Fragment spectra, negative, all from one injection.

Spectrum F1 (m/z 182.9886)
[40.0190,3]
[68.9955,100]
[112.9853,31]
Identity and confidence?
Assigned ions: 112.9853 C2F3O2-, 68.9955 CF3-. Composition C3HF6O2-; not identified further. RT = 10.0 min CE 35.

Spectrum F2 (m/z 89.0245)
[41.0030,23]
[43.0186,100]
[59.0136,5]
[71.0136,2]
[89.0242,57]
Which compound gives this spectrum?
Main product ions: 59.0136 C2H3O2-, 43.0186 C2H3O-, 41.0030 C2HO-. Composition C3H5O3-; not identified further. May be an in-source fragment. RT = 10.1 min CE 35.

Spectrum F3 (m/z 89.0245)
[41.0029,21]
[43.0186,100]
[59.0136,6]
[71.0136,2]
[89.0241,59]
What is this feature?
Main product ions: 59.0136 C2H3O2-, 43.0186 C2H3O-, 41.0029 C2HO-. Composition C3H5O3-; not identified further. May be an in-source fragment. RT = 10.2 min CE 35.

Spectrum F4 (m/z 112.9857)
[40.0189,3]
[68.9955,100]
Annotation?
Likely formula C2HF3O2 ([M-H]-, ion C2F3O2-). RT = 10.3 min CE 35.
Chance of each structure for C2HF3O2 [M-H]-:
  Trifluoroacetic acid, O=C(O)C(F)(F)F 52%
  none of these 48%

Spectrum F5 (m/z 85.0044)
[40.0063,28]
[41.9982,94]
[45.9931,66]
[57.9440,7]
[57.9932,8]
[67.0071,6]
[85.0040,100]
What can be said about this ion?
Composition C2HN2O2-; not identified further. RT = 10.1 min CE 35.

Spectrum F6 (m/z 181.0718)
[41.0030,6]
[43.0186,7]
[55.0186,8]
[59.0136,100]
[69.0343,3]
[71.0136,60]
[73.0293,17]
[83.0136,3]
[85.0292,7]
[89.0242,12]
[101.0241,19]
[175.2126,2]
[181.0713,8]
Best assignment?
Fragments: 101.0241 C4H5O3-, 73.0293 C3H5O2-, 71.0136 C3H3O2-, 59.0136 C2H3O2-. [M-H]- of C6H14O6. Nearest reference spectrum Mannitol, OCC(O)C(O)C(O)C(O)CO; the fit is partial, so an isomer is as likely. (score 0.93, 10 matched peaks). RT = 10.2 min CE 35.

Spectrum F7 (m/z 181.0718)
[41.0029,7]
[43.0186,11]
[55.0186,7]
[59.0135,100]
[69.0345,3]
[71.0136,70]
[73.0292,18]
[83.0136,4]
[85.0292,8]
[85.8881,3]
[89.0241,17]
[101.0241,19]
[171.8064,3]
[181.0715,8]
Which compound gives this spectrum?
Fragment formulas: 101.0241 C4H5O3-, 71.0136 C3H3O2-, 59.0135 C2H3O2-. [M-H]- of C6H14O6. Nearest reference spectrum Mannitol, OC(CO)C(O)C(O)C(O)CO; the fit is partial, so an isomer is as likely. Stereochemistry is not determined. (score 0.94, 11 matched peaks). RT = 10.1 min CE 35.

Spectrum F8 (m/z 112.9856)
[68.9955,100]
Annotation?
Composition C2F3O2-; not identified further. Likely class: Carboxylic acids and derivatives. May be an in-source fragment. RT = 10.0 min CE 35.

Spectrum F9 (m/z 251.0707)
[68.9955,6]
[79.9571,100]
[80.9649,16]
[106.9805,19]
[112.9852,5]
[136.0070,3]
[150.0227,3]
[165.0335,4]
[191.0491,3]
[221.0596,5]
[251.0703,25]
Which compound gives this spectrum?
Fragment formulas: 221.0596 C7H13N2O4S-, 106.9805 C2H3O3S-, 80.9649 HO3S-. Likely formula C8H16N2O5S ([M-H]-, ion C8H15N2O5S-). RT = 10.1 min CE 35.

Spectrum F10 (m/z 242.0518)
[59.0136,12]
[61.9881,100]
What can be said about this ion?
Tentative composition C6H12NO9-. RT = 10.4 min CE 35.

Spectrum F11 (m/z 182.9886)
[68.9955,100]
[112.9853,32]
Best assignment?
Fragment formulas: 112.9853 C2F3O2-, 68.9955 CF3-. Composition C3HF6O2-; not identified further. RT = 10.1 min CE 35.

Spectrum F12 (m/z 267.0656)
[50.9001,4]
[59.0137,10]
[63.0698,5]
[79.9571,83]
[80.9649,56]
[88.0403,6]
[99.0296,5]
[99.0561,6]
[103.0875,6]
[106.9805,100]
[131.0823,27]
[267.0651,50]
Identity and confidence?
Assigned ions: 131.0823 C5H11N2O2-, 106.9805 C2H3O3S-, 80.9649 HO3S-, 59.0137 C2H3O2-. Composition C8H15N2O6S-; not identified further. RT = 10.0 min CE 35.

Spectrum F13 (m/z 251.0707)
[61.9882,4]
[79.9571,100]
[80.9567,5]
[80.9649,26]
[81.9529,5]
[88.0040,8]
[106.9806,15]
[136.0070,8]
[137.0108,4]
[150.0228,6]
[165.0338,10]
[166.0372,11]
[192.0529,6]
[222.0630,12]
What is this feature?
Fragment formulas: 106.9806 C2H3O3S-, 80.9649 HO3S-. Likely formula C8H16N2O5S ([M-H]-, ion C8H15N2O5S-). RT = 10.3 min CE 35.

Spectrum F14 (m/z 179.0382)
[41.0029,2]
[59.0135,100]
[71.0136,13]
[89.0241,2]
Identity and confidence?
Peaks explained: 71.0136 C3H3O2-, 59.0135 C2H3O2-. Likely formula C6H12O4S ([M-H]-, ion C6H11O4S-). RT = 10.3 min CE 35.

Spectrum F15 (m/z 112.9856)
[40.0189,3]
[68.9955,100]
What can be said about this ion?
Likely formula C2HF3O2 ([M-H]-, ion C2F3O2-). RT = 10.2 min CE 35.
Chance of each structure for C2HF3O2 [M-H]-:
  Trifluoroacetic acid, O=C(O)C(F)(F)F 52%
  none of these 48%

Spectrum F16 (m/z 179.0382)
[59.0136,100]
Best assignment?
Likely formula C6H12O4S ([M-H]-, ion C6H11O4S-). RT = 10.1 min CE 35.

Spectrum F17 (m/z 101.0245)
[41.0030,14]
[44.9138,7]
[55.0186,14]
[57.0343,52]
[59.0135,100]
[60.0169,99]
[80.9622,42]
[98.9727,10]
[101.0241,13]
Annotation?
Composition C4H5O3-; not identified further. RT = 10.2 min CE 35.

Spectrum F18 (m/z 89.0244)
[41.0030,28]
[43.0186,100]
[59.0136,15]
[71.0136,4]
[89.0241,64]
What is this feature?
Fragments: 71.0136 C3H3O2-, 59.0136 C2H3O2-, 43.0186 C2H3O-, 41.0030 C2HO-. Composition C3H5O3-; not identified further. RT = 10.4 min CE 35.

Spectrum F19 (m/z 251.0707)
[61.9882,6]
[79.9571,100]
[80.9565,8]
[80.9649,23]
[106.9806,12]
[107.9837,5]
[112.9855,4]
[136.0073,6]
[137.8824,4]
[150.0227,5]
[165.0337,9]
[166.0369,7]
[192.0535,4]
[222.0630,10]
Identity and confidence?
Assigned ions: 106.9806 C2H3O3S-, 80.9649 HO3S-. Likely formula C8H16N2O5S ([M-H]-, ion C8H15N2O5S-). RT = 10.2 min CE 35.

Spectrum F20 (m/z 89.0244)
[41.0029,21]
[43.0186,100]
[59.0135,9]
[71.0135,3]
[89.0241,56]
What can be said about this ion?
Peaks explained: 59.0135 C2H3O2-, 43.0186 C2H3O-, 41.0029 C2HO-. Composition C3H5O3-; not identified further. RT = 10.3 min CE 35.

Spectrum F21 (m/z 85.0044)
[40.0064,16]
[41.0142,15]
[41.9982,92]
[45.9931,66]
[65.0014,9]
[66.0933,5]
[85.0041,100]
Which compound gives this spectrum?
Composition C2HN2O2-; not identified further. RT = 10.2 min CE 35.

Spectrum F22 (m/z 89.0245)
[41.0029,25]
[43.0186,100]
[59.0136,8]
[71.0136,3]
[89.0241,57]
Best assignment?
Fragment formulas: 59.0136 C2H3O2-, 43.0186 C2H3O-, 41.0029 C2HO-. Composition C3H5O3-; not identified further. RT = 10.3 min CE 35.

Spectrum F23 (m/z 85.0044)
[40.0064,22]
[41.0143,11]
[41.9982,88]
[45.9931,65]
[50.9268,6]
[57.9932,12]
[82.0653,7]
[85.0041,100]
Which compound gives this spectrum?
Assigned ions: 57.9932 CNO2-, 41.9982 CNO-. Composition C2HN2O2-; not identified further. RT = 10.1 min CE 35.

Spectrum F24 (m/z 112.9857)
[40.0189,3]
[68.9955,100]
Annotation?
Composition C2F3O2-; not identified further. May be an in-source fragment. RT = 10.1 min CE 35.

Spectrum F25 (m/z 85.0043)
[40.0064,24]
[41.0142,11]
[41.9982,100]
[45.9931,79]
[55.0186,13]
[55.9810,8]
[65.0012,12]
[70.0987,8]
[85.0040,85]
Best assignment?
Composition C2HN2O2-; not identified further. RT = 10.3 min CE 35.

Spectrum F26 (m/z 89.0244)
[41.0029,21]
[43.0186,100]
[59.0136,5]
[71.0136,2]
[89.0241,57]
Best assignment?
Fragments: 59.0136 C2H3O2-, 43.0186 C2H3O-, 41.0029 C2HO-. Composition C3H5O3-; not identified further. May be an in-source fragment. RT = 10.0 min CE 35.

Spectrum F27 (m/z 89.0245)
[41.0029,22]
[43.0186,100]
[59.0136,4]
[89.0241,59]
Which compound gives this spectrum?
Composition C3H5O3-; not identified further. May be an in-source fragment. RT = 10.0 min CE 35.

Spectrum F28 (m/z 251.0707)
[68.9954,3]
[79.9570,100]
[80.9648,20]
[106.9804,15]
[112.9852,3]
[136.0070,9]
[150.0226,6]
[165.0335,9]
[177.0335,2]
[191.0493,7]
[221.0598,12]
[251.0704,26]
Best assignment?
Fragment formulas: 106.9804 C2H3O3S-, 80.9648 HO3S-. Composition C8H15N2O5S-; not identified further. RT = 10.2 min CE 35.

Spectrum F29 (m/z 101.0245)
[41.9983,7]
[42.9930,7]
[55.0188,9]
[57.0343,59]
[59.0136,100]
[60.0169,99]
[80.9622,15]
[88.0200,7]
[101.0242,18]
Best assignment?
Fragment formulas: 59.0136 C2H3O2-, 57.0343 C3H5O-, 55.0188 C3H3O-. Composition C4H5O3-; not identified further. May be an in-source fragment. RT = 10.0 min CE 35.

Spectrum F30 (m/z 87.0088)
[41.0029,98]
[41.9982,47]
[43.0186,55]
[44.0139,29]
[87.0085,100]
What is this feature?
Fragment formulas: 43.0186 C2H3O-, 41.0029 C2HO-. Composition C3H3O3-; not identified further. May be an in-source fragment. RT = 10.4 min CE 35.

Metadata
Species: Homo sapiens
Instrument: Thermo Orbitrap Fusion Lumos Tribrid
Study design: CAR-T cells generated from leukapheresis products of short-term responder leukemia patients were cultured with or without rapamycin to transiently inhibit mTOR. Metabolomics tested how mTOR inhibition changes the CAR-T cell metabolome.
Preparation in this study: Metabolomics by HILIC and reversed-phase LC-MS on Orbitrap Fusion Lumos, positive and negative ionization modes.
This injection: material: CAR-T cells; health: leukemia, short-term responder to CD19 CAR T therapy; method: HILIC negative mode; treatment: untreated control
Data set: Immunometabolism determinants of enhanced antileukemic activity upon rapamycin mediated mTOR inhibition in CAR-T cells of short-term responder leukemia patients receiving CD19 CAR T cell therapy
